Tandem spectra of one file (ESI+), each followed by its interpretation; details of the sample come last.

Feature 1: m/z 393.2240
97.1031 2
121.1023 2 C9H13+
133.0980 2
135.1174 2 C10H15+
139.1122 2 C9H15O+
147.1045 2
149.0213 4 C6H6NaO3+
159.1168 2 C12H15+
161.1368 4
173.1326 3 C13H17+
200.1351 2
213.1701 4
229.1955 6 C17H25+
257.1885 7 C16H26NaO+
267.1380 2
303.1942 2 C17H28NaO3+ (loss of C3H6O3)
307.1270 3
373.1968 2
375.2128 18 C20H32NaO5+ (loss of H2O)
376.2153 4
391.2108 6
393.2241 100 C20H34NaO6+ (precursor)
Annotation: Composition C20H34NaO6+; not identified further. Eluted at 245 s.
Ranked candidates for C20H34O6 [M+Na]+: 6-keto-PGF1a, CCCCCC(O)C=CC1C(O)CC(O)C1CC(=O)CCCCC(=O)O, p=0.11; grayanotoxin III, CC1(O)CC23CC(O)C4(O)C(CC(O)C4(C)C)C(C)(O)C2CCC1C3O, p=0.04; not listed, p=0.85

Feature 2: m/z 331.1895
133.0654 13 C9H9O+
143.0860 11 C11H11+
145.0661 33
159.0812 85 C11H11O+
160.0853 14
161.0985 8
163.0762 10 C10H11O2+
173.0979 9
185.0974 16 C13H13O+
197.0969 10 C14H13O+
203.1066 100 C13H15O2+
204.1102 12
211.1121 17 C15H15O+
215.1064 12 C14H15O2+
239.1426 22 C17H19O+ (loss of C3H8O3)
252.1518 10 C18H20O+•
267.1745 29 C19H23O+ (loss of CH2O2 + H2O)
285.1480 21 C18H21O3+ (loss of C2H6O)
285.1824 9
313.1792 54 C20H25O3+ (loss of H2O)
314.1829 11
331.1893 20 C20H27O4+ (precursor)
Annotation: Composition C20H27O4+; not identified further. Class: Prenol lipids. Eluted at 272 s.

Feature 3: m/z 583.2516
132.0870 2
159.0859 2
203.0753 4
204.0693 2
207.1018 2 C12H15O3+
221.0794 9 C10H14NaO4+
222.0823 3
235.1304 2 C12H20NaO3+
241.1183 2
245.1106 2
259.1293 5
263.1282 2 C15H19O4+
285.1124 2 C17H17O4+
303.1188 34 C24H15+
304.1241 6
368.2004 2
477.2554 2
494.0007 2
539.2650 5 C29H40NaO8+ (loss of CO2)
540.2620 3
558.0187 3
583.2516 100 C30H40NaO10+ (precursor)
Annotation: Composition C30H40NaO10+; not identified further. Class: Prenol lipids. Eluted at 315 s.

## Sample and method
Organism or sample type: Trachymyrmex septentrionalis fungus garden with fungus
Acquired on: maXis
Study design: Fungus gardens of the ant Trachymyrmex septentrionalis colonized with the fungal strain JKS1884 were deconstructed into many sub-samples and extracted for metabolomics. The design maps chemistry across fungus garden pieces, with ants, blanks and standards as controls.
Strain: JKS1884
Method: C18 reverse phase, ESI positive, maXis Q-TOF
Extract: dichloromethane-methanol 2:1
Material: fungus garden
Dataset: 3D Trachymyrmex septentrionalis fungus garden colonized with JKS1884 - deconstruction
